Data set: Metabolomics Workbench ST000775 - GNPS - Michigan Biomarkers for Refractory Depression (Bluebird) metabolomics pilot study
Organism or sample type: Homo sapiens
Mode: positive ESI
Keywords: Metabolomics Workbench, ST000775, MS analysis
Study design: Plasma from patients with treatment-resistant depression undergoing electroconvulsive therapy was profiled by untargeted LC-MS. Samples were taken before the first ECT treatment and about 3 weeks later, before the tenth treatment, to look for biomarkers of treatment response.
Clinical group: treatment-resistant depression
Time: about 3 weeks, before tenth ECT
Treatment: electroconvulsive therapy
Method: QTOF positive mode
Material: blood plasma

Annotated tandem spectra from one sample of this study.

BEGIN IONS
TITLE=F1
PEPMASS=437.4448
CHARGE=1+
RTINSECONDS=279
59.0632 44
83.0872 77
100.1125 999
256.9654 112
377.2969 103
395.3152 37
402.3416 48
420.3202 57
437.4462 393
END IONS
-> Likely formula C28H56N2O ([M+H]+, ion C28H57N2O+).

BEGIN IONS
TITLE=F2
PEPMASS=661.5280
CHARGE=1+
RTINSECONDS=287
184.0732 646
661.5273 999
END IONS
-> Lipid: SM 31:1;O2 (C36H73N2O6P, [M+H]+).

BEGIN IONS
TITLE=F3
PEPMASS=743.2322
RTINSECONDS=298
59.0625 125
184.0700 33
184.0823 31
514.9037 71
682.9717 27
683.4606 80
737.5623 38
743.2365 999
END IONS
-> No annotation.

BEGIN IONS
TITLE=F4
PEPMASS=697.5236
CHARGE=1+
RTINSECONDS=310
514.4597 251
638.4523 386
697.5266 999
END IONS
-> Fragment formulas: 638.4523 C34H66NNaO6P+, 514.4597 C32H61NNaO2+. [M+Na]+ of SM 32:1;O2, C37H75N2O6P.

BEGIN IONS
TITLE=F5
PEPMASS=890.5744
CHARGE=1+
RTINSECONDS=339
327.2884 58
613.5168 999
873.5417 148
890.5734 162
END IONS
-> Likely formula C46H81O13P ([M+NH4]+, ion C46H85NO13P+). Class: Glycerophospholipids.

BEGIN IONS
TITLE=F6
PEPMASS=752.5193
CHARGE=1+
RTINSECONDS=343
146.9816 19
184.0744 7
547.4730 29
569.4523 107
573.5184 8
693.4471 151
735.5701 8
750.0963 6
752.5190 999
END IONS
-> Fragments: 693.4471 C37H67NaO8P+, 146.9816 C2H5NaO4P+. Likely formula C40H76NO8P ([M+Na]+, ion C40H76NNaO8P+).

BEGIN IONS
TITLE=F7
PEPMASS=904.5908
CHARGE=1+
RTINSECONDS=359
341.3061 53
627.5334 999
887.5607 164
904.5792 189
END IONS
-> Fragments: 627.5334 C41H71O4+, 341.3061 C21H41O3+. Likely formula C47H83O13P ([M+NH4]+, ion C47H87NO13P+). Class: Glycerophospholipids.

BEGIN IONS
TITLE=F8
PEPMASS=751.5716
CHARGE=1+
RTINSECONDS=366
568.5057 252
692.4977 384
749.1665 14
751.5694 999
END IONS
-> [M+Na]+ of SM 36:2;O2, C41H81N2O6P.
